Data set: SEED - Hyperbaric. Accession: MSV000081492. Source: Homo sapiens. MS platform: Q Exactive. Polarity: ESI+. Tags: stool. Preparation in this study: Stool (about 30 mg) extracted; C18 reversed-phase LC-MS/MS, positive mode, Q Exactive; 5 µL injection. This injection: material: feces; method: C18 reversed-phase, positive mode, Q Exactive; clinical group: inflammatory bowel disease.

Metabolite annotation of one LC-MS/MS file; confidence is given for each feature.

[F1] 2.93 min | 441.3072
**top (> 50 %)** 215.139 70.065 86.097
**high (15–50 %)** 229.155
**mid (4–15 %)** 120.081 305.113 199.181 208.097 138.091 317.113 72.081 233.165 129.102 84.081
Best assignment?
C22H41N4O5+; most likely C22H40N4O5 as [M+H]+. No structure assigned.
Peaks: 70.065 = C4H8N+ | 72.081 = C4H10N+ | 84.081 = C5H10N+ | 86.097 = C5H12N+ | 120.081 = C8H10N+ | 129.102 = C6H13N2O+ | 138.091 = C8H12NO+ | 199.181 = C11H23N2O+ | 208.097 = C11H14NO3+ | 215.139 = C10H19N2O3+ | 229.155 = C11H21N2O3+ | 233.165 = C14H21N2O+
Structure candidates for C22H40N4O5 [M+H]+, most likely first: CCC(C)C(NC(=O)C(N)CC(C)C)C(=O)N1CCCC1C(=O)NC(C(=O)O)C(C)C (in silico): 0.04 | CC(C)CC(N)C(=O)NC(CC(C)C)C(=O)N1CCCC1C(=O)NC(C(=O)O)C(C)C (in silico): 0.03 | CCC(C)C(N)C(=O)NC(C(=O)N1CCCC1C(=O)NC(C(=O)O)C(C)C)C(C)CC (in silico): 0.03 | other: 0.90

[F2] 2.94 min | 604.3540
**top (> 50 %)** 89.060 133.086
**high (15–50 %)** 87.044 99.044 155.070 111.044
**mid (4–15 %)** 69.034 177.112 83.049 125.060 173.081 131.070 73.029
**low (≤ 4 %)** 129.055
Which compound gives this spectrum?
C26H54NO14+; most likely C26H50O14 as [M+NH4]+. No structure assigned.
Peaks: 69.034 = C4H5O+ | 73.029 = C3H5O2+ | 83.049 = C5H7O+ | 87.044 = C4H7O2+ | 89.060 = C4H9O2+ | 99.044 = C5H7O2+ | 111.044 = C6H7O2+ | 125.060 = C7H9O2+ | 131.070 = C6H11O3+ | 133.086 = C6H13O3+ | 155.070 = C8H11O3+ | 173.081 = C8H13O4+ | 177.112 = C8H17O4+

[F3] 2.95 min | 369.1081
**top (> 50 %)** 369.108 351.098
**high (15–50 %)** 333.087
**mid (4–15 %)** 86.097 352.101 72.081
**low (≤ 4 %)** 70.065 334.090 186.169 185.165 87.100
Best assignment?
Best ion formula, uncertain: C19H17N2O6+.
Peaks: 70.065 = C4H8N+ | 333.087 = C19H13N2O4+ (loss of 2 H2O) | 351.098 = C19H15N2O5+ (loss of H2O) | 369.108 = C19H17N2O6+ (precursor)
Structure candidates for C19H16N2O6 [M+H]+, most likely first: CCc1cc(-c2n[nH]c(C(=O)O)c2-c2ccc3c(c2)OCO3)c(O)cc1O: 0.45 | other: 0.55

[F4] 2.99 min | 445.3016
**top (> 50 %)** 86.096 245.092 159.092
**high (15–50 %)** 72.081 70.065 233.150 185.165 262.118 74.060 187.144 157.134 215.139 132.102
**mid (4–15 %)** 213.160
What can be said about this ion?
C21H41N4O6+; most likely C21H40N4O6 as [M+H]+. No structure assigned.
Peaks: 70.065 = C4H8N+ | 72.081 = C4H10N+ | 74.060 = C3H8NO+ | 86.096 = C5H12N+ | 132.102 = C6H14NO2+ | 157.134 = C8H17N2O+ | 159.092 = C10H11N2+ | 185.165 = C10H21N2O+ | 187.144 = C9H19N2O2+ | 213.160 = C11H21N2O2+ | 215.139 = C10H19N2O3+ | 233.150 = C10H21N2O4+

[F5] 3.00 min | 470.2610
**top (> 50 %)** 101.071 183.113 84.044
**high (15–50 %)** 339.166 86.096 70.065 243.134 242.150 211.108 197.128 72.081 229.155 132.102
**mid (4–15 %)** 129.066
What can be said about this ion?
C21H36N5O7+; most likely C21H35N5O7 as [M+H]+. No structure assigned. Likely class: Polypeptides.
Peaks: 70.065 = C4H8N+ | 72.081 = C4H10N+ | 84.044 = C4H6NO+ | 86.096 = C5H12N+ | 101.071 = C4H9N2O+ | 129.066 = C5H9N2O2+ | 132.102 = C6H14NO2+ | 183.113 = C9H15N2O2+ | 197.128 = C10H17N2O2+ | 211.108 = C10H15N2O3+ | 229.155 = C11H21N2O3+ | 242.150 = C11H20N3O3+ | 243.134 = C11H19N2O4+ | 339.166 = C15H23N4O5+

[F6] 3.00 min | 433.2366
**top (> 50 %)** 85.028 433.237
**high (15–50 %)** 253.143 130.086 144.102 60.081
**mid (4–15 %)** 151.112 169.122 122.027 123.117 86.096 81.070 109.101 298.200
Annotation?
C20H37N2O6S+; most likely C20H36N2O6S as [M+H]+. No structure assigned.
Peaks: 60.081 = C3H10N+ | 81.070 = C6H9+ | 85.028 = C4H5O2+ | 86.096 = C5H12N+ | 109.101 = C8H13+ | 122.027 = C3H8NO2S+ | 123.117 = C9H15+ | 130.086 = C6H12NO2+ | 144.102 = C7H14NO2+ | 151.112 = C10H15O+ | 169.122 = C10H17O2+ | 253.143 = C14H21O4+ | 298.200 = C16H28NO4+ | 433.237 = C20H37N2O6S+ (precursor)
Structure candidates for C20H36N2O6S [M+H]+, most likely first: CCCCCC=CC(CC(=O)OC(CC(=O)[O-])C[N+](C)(C)C)SCC(N)C(=O)O (in silico): 0.14 | CCCCCC=CC(CC(=O)OC(CCC(=O)[O-])[N+](C)(C)C)SCC(N)C(=O)O (in silico): 0.03 | other: 0.83

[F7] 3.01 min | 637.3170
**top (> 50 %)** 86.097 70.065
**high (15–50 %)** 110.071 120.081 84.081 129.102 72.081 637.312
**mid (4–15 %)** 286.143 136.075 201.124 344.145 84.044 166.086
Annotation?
C27H46N6NaO10+; most likely C27H46N6O10 as [M+Na]+. No structure assigned. Likely class: Polypeptides. This ion alone may not settle the call.
Peaks: 70.065 = C4H8N+ | 72.081 = C4H10N+ | 84.044 = C4H6NO+ | 84.081 = C5H10N+ | 86.097 = C5H12N+ | 110.071 = C5H8N3+ | 120.081 = C8H10N+ | 129.102 = C6H13N2O+ | 136.075 = C8H10NO+ | 166.086 = C9H12NO2+ | 201.124 = C9H17N2O3+ | 637.312 = C27H46N6NaO10+ (precursor)

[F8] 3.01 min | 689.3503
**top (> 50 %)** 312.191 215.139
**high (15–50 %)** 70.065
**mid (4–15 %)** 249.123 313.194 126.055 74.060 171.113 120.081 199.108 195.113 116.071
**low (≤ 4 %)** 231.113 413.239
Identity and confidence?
C33H49N6O10+; most likely C33H48N6O10 as [M+H]+. No structure assigned. Likely class: Polypeptides.
Peaks: 70.065 = C4H8N+ | 74.060 = C3H8NO+ | 116.071 = C5H10NO2+ | 120.081 = C8H10N+ | 126.055 = C6H8NO2+ | 171.113 = C8H15N2O2+ | 195.113 = C10H15N2O2+ | 199.108 = C9H15N2O3+ | 215.139 = C10H19N2O3+ | 249.123 = C13H17N2O3+ | 312.191 = C15H26N3O4+
Structure candidates for C33H48N6O10 [M+H]+, most likely first: CC(C)C(NC(=O)C1CCCN1C(=O)C1CCCN1C(=O)C(NC(=O)C(Cc1ccccc1)NC(=O)C(N)CCC(=O)O)C(C)O)C(=O)O (in silico): 0.21 | other: 0.79

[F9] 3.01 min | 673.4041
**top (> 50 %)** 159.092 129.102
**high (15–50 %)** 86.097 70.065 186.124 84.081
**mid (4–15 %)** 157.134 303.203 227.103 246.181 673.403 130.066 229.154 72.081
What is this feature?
C33H53N8O7+; most likely C33H52N8O7 as [M+H]+. No structure assigned. Likely class: Polypeptides.
Peaks: 70.065 = C4H8N+ | 72.081 = C4H10N+ | 84.081 = C5H10N+ | 86.097 = C5H12N+ | 129.102 = C6H13N2O+ | 130.066 = C9H8N+ | 157.134 = C8H17N2O+ | 159.092 = C10H11N2+ | 186.124 = C8H16N3O2+ | 227.103 = C10H15N2O4+ | 229.154 = C11H21N2O3+ | 246.181 = C11H24N3O3+ | 673.403 = C33H53N8O7+ (precursor)

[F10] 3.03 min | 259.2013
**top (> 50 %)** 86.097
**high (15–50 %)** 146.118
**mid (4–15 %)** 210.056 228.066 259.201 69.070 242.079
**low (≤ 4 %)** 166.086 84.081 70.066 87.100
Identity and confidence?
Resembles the [M+H]+ spectrum of H-Leu-Ile-OH (CCC(C)C(NC(=O)C(N)CC(C)C)C(=O)O, m/z 245.1860); the precursor differs by +CH2. (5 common, 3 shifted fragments) Formula C13H26N2O3, [M+H]+. Likely change: one more CH2 (methylated form or homolog). The link is tentative.
Peaks: 69.070 = C5H9+ | 70.066 = C4H8N+ | 84.081 = C5H10N+ | 86.097 = C5H12N+ | 146.118 = C7H16NO2+ | 259.201 = C13H27N2O3+ (precursor)

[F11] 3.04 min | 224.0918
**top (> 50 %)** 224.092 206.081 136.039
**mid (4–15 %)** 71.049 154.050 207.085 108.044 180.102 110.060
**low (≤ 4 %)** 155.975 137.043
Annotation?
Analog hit: N-Acetyl Mesalazine | CC(=O)Nc1ccc(O)c(C(=O)O)c1 | [M+H]+ | delta +28.0313 | +C2H4. 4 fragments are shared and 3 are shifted. Ion C11H14NO4+, neutral C11H13NO4.
Peaks: 108.044 = C6H6NO+ | 136.039 = C7H6NO2+ (loss of C4H8O2) | 154.050 = C7H8NO3+ (loss of C4H6O) | 180.102 = C10H14NO2+ (loss of CO2) | 206.081 = C11H12NO3+ (loss of H2O) | 224.092 = C11H14NO4+ (precursor)

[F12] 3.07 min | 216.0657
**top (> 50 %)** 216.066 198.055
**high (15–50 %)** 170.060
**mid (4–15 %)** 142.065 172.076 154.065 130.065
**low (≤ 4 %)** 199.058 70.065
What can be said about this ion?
C12H10NO3+; most likely C12H9NO3 as [M+H]+. No structure assigned.
Peaks: 130.065 = C9H8N+ (loss of C3H2O3) | 142.065 = C10H8N+ (loss of C2H2O3) | 154.065 = C11H8N+ (loss of CH2O3) | 170.060 = C11H8NO+ (loss of CH2O2) | 172.076 = C11H10NO+ (loss of CO2) | 198.055 = C12H8NO2+ (loss of H2O) | 216.066 = C12H10NO3+ (precursor)

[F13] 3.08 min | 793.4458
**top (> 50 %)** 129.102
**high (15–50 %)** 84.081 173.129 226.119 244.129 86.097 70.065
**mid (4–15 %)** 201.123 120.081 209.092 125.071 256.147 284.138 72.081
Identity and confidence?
C37H61N8O11+; most likely C37H60N8O11 as [M+H]+. No structure assigned.
Peaks: 70.065 = C4H8N+ | 72.081 = C4H10N+ | 84.081 = C5H10N+ | 86.097 = C5H12N+ | 120.081 = C8H10N+ | 125.071 = C6H9N2O+ | 129.102 = C6H13N2O+ | 173.129 = C8H17N2O2+ | 201.123 = C9H17N2O3+ | 209.092 = C10H13N2O3+ | 226.119 = C10H16N3O3+ | 244.129 = C10H18N3O4+

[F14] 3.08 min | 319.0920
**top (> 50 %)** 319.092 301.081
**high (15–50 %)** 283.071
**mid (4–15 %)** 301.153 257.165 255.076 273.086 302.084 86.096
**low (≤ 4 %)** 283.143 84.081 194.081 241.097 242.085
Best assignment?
C15H15N2O6+; most likely C15H14N2O6 as [M+H]+. No structure assigned.
Peaks: 84.081 = C5H10N+ | 194.081 = C10H12NO3+ | 241.097 = C14H13N2O2+ (loss of CH2O4) | 255.076 = C14H11N2O3+ (loss of CH2O2 + H2O) | 273.086 = C14H13N2O4+ (loss of CH2O2) | 283.071 = C15H11N2O4+ (loss of 2 H2O) | 301.081 = C15H13N2O5+ (loss of H2O) | 319.092 = C15H15N2O6+ (precursor)

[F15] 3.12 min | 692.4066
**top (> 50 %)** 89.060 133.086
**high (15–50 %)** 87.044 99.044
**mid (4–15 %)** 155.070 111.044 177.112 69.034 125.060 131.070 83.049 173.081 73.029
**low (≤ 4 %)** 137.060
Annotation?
C30H62NO16+; most likely C30H58O16 as [M+NH4]+. No structure assigned.
Peaks: 69.034 = C4H5O+ | 73.029 = C3H5O2+ | 83.049 = C5H7O+ | 87.044 = C4H7O2+ | 89.060 = C4H9O2+ | 99.044 = C5H7O2+ | 111.044 = C6H7O2+ | 125.060 = C7H9O2+ | 131.070 = C6H11O3+ | 133.086 = C6H13O3+ | 155.070 = C8H11O3+ | 173.081 = C8H13O4+ | 177.112 = C8H17O4+

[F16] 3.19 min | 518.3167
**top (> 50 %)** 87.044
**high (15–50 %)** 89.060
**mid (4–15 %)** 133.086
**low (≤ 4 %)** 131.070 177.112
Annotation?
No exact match. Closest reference: undecaethylene glycol, OCCOCCOCCOCCOCCOCCOCCOCCOCCOCCOCCO ([M+NH4]+ 520.3328), shifted by -2.0157 (-H2). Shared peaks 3, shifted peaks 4. Ion C22H48NO12+, neutral C22H44O12. The scaffold is a hypothesis.
Peaks: 87.044 = C4H7O2+ | 89.060 = C4H9O2+ | 131.070 = C6H11O3+ | 133.086 = C6H13O3+ | 177.112 = C8H17O4+

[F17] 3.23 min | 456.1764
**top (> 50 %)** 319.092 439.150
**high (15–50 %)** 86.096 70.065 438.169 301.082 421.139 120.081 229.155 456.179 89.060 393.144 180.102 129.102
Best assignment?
The ion is C23H26N3O7+.
Peaks: 70.065 = C4H8N+ | 86.096 = C5H12N+ | 89.060 = C4H9O2+ | 120.081 = C8H10N+ | 129.102 = C6H13N2O+ | 180.102 = C10H14NO2+ | 301.082 = C15H13N2O5+ | 319.092 = C15H15N2O6+ | 393.144 = C22H21N2O5+ (loss of CH5NO2) | 421.139 = C23H21N2O6+ (loss of H2O + NH3) | 439.150 = C23H23N2O7+ (loss of NH3) | 456.179 = C23H26N3O7+ (precursor)

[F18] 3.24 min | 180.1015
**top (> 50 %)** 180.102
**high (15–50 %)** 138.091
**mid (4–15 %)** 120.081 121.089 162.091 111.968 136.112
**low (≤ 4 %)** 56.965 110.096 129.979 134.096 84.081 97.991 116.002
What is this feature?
The ion is C10H14NO2+. May be an in-source fragment.
Peaks: 84.081 = C5H10N+ (loss of C5H4O2) | 110.096 = C7H12N+ (loss of C3H2O2) | 120.081 = C8H10N+ (loss of C2H4O2) | 121.089 = C8H11N+• | 134.096 = C9H12N+ (loss of CH2O2) | 136.112 = C9H14N+ (loss of CO2) | 138.091 = C8H12NO+ (loss of C2H2O) | 162.091 = C10H12NO+ (loss of H2O) | 180.102 = C10H14NO2+ (precursor)

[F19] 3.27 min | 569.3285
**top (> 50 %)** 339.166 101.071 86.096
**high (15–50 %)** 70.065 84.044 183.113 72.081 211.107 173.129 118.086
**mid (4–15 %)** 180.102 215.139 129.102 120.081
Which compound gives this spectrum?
C26H45N6O8+; most likely C26H44N6O8 as [M+H]+. No structure assigned. Likely class: Polypeptides.
Peaks: 70.065 = C4H8N+ | 72.081 = C4H10N+ | 84.044 = C4H6NO+ | 86.096 = C5H12N+ | 101.071 = C4H9N2O+ | 118.086 = C5H12NO2+ | 120.081 = C8H10N+ | 129.102 = C6H13N2O+ | 173.129 = C8H17N2O2+ | 180.102 = C10H14NO2+ | 183.113 = C9H15N2O2+ | 211.107 = C10H15N2O3+ | 215.139 = C10H19N2O3+ | 339.166 = C15H23N4O5+
Structure candidates for C26H44N6O8 [M+H]+, most likely first: CCC(C)C(NC(=O)C(CCC(N)=O)NC(=O)C(NC(=O)C1CCC(=O)N1)C(C)C)C(=O)NC(C(=O)O)C(C)C (in silico): 0.06 | CC(C)CC(NC(=O)C(CCC(N)=O)NC(=O)C(NC(=O)C1CCC(=O)N1)C(C)C)C(=O)NC(C(=O)O)C(C)C (in silico): 0.05 | other: 0.89

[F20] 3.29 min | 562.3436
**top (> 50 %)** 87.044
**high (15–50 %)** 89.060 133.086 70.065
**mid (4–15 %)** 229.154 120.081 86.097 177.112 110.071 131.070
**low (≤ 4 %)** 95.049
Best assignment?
C24H52NO13+; most likely C24H48O13 as [M+NH4]+. No structure assigned. Likely class: Organooxygen compounds.
Peaks: 87.044 = C4H7O2+ | 89.060 = C4H9O2+ | 131.070 = C6H11O3+ | 133.086 = C6H13O3+ | 177.112 = C8H17O4+
Structure candidates for C24H48O13 [M+NH4]+, most likely first: CC(=O)OCCOCCOCCOCCOCCOCCOCCOCCOCCOCCOCCO (in silico): 0.22 | other: 0.78

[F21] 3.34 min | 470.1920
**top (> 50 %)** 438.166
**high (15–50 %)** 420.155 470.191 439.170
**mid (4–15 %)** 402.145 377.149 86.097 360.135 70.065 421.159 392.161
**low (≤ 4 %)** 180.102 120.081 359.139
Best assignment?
C24H28N3O7+; most likely C24H27N3O7 as [M+H]+. No structure assigned.
Peaks: 70.065 = C4H8N+ | 86.097 = C5H12N+ | 360.135 = C21H18N3O3+ | 377.149 = C22H21N2O4+ (loss of C2H7NO3) | 392.161 = C22H22N3O4+ (loss of C2H6O3) | 402.145 = C23H20N3O4+ (loss of CH8O3) | 420.155 = C23H22N3O5+ (loss of CH6O2) | 438.166 = C23H24N3O6+ (loss of CH4O) | 470.191 = C24H28N3O7+ (precursor)

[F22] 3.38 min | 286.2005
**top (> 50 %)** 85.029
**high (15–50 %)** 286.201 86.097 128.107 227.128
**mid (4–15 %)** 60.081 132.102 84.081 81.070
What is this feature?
acylcarnitine; CAR 8:1; C15H27NO4; [M+H]+.
Peaks: 60.081 = C3H10N+ | 81.070 = C6H9+ | 84.081 = C5H10N+ | 85.029 = C4H5O2+ | 86.097 = C5H12N+ | 128.107 = C7H14NO+ | 132.102 = C6H14NO2+ | 227.128 = C12H19O4+ (loss of C3H9N) | 286.201 = C15H28NO4+ (precursor)

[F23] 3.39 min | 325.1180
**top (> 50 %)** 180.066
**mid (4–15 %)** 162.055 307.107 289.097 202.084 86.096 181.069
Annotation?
C18H17N2O4+; most likely C18H16N2O4 as [M+H]+. No structure assigned.
Peaks: 162.055 = C9H8NO2+ | 180.066 = C9H10NO3+ | 289.097 = C18H13N2O2+ (loss of 2 H2O) | 307.107 = C18H15N2O3+ (loss of H2O)

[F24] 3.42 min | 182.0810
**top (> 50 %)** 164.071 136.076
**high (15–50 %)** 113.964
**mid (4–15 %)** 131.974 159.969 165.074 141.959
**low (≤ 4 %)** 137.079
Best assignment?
C9H12NO3+; most likely C9H11NO3 as [M+H]+. No structure assigned.
Peaks: 136.076 = C8H10NO+ (loss of CH2O2) | 164.071 = C9H10NO2+ (loss of H2O)

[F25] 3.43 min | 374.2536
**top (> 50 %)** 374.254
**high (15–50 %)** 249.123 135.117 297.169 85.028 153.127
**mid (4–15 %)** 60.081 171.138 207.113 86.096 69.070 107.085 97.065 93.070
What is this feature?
Lipid: CAR 12:1;O2 (C19H35NO6, [M+H]+). Only the carbons, unsaturation and extra oxygens of the chain are known.
Peaks: 60.081 = C3H10N+ | 69.070 = C5H9+ | 85.028 = C4H5O2+ | 86.096 = C5H12N+ | 93.070 = C7H9+ | 97.065 = C6H9O+ | 107.085 = C8H11+ | 135.117 = C10H15+ | 153.127 = C10H17O+ | 171.138 = C10H19O2+ | 297.169 = C16H25O5+ (loss of C3H11NO) | 374.254 = C19H36NO6+ (precursor)

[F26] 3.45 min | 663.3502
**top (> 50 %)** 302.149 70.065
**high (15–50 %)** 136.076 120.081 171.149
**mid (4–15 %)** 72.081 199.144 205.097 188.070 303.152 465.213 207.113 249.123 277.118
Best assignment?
C35H47N6O7+; most likely C35H46N6O7 as [M+H]+. No structure assigned. Likely class: Polypeptides.
Peaks: 70.065 = C4H8N+ | 72.081 = C4H10N+ | 120.081 = C8H10N+ | 136.076 = C8H10NO+ | 171.149 = C9H19N2O+ | 188.070 = C11H10NO2+ | 199.144 = C10H19N2O2+ | 205.097 = C11H13N2O2+ | 207.113 = C11H15N2O2+ | 249.123 = C13H17N2O3+ | 277.118 = C14H17N2O4+ | 302.149 = C16H20N3O3+ | 465.213 = C25H29N4O5+
Structure candidates for C35H46N6O7 [M+H]+, most likely first: Tynorphin, CC(C)C(N)C(=O)NC(C(=O)NC(Cc1ccc(O)cc1)C(=O)N1CCCC1C(=O)NC(Cc1c[nH]c2ccccc12)C(=O)O)C(C)C: 0.48 | other: 0.52

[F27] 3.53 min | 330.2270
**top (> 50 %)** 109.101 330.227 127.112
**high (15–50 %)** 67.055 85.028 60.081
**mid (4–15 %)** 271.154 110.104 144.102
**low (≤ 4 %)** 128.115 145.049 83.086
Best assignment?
C17H32NO5+; most likely C17H31NO5 as [M+H]+. No structure assigned.
Peaks: 60.081 = C3H10N+ | 67.055 = C5H7+ | 85.028 = C4H5O2+ | 109.101 = C8H13+ | 127.112 = C8H15O+ | 144.102 = C7H14NO2+ | 271.154 = C14H23O5+ (loss of C3H9N) | 330.227 = C17H32NO5+ (precursor)

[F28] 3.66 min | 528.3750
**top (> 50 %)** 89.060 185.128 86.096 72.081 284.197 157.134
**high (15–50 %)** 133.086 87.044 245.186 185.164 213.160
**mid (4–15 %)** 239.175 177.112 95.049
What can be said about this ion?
C26H50N5O6+; most likely C26H49N5O6 as [M+H]+. No structure assigned.
Peaks: 72.081 = C4H10N+ | 86.096 = C5H12N+ | 87.044 = C4H7O2+ | 95.049 = C6H7O+ | 157.134 = C8H17N2O+ | 185.128 = C9H17N2O2+ | 185.164 = C10H21N2O+ | 213.160 = C11H21N2O2+ | 239.175 = C13H23N2O2+ | 245.186 = C12H25N2O3+ | 284.197 = C14H26N3O3+

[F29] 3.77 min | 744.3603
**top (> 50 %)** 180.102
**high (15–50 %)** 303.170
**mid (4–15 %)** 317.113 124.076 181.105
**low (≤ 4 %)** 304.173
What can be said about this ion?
Unassigned.

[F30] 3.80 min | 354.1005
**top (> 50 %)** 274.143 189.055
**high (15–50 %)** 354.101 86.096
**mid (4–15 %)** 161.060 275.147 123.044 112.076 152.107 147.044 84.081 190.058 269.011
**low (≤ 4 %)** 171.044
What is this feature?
C16H20NO6S+; most likely C16H19NO6S as [M+H]+. No structure assigned.
Peaks: 84.081 = C5H10N+ | 86.096 = C5H12N+ | 112.076 = C6H10NO+ | 123.044 = C7H7O2+ | 147.044 = C9H7O2+ | 152.107 = C9H14NO+ | 161.060 = C10H9O2+ | 189.055 = C11H9O3+ | 269.011 = C11H9O6S+ (loss of C5H11N) | 274.143 = C16H20NO3+ (loss of SO3) | 354.101 = C16H20NO6S+ (precursor)
Structure candidates for C16H19NO6S [M+H]+, most likely first: O=C(C=CC=Cc1ccc(O)c(OS(=O)(=O)O)c1)N1CCCCC1 (in silico): 0.08 | O=C(C=CC=Cc1ccc(OS(=O)(=O)O)c(O)c1)N1CCCCC1 (in silico): 0.07 | other: 0.85

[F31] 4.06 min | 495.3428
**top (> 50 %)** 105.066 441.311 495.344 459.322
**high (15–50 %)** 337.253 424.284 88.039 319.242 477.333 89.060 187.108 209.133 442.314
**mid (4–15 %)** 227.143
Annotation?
Level 3: related to the [M+H]+ ion of Ser-CA, CC(CCC(=O)NC(CO)C(=O)O)C1CCC2C3C(O)CC4CC(O)CCC4(C)C3CC(O)C12C, with +HN -O (-0.9840 Da). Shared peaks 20, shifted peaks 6. Likely C27H46N2O6, observed as [M+H]+. The formula is firmer than the structure.
Peaks: 88.039 = C3H6NO2+ | 105.066 = C3H9N2O2+ | 187.108 = C8H15N2O3+ | 209.133 = C16H17+ | 227.143 = C16H19O+ | 319.242 = C24H31+ | 337.253 = C24H33O+ | 424.284 = C27H38NO3+ (loss of H9NO3) | 441.311 = C27H41N2O3+ (loss of 3 H2O) | 459.322 = C27H43N2O4+ (loss of 2 H2O) | 477.333 = C27H45N2O5+ (loss of H2O) | 495.344 = C27H47N2O6+ (precursor)

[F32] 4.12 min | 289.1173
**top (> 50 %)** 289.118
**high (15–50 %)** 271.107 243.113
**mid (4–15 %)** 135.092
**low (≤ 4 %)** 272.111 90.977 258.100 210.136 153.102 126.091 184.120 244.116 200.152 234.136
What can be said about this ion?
C15H17N2O4+; most likely C15H16N2O4 as [M+H]+. No structure assigned. Likely class: Organooxygen compounds.
Peaks: 126.091 = C7H12NO+ | 135.092 = C8H11N2+ | 153.102 = C8H13N2O+ | 243.113 = C14H15N2O2+ (loss of CH2O2) | 271.107 = C15H15N2O3+ (loss of H2O) | 289.118 = C15H17N2O4+ (precursor)

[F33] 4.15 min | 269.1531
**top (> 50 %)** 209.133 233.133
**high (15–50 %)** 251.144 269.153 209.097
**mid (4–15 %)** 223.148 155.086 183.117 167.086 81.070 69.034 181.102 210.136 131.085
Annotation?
The ion is C18H21O2+.
Peaks: 69.034 = C4H5O+ | 81.070 = C6H9+ | 131.085 = C10H11+ | 155.086 = C12H11+ | 167.086 = C13H11+ | 181.102 = C14H13+ (loss of C4H8O2) | 183.117 = C14H15+ (loss of C4H6O2) | 209.097 = C15H13O+ (loss of C3H8O) | 209.133 = C16H17+ (loss of C2H4O2) | 223.148 = C17H19+ (loss of CH2O2) | 233.133 = C18H17+ (loss of 2 H2O) | 251.144 = C18H19O+ (loss of H2O) | 269.153 = C18H21O2+ (precursor)
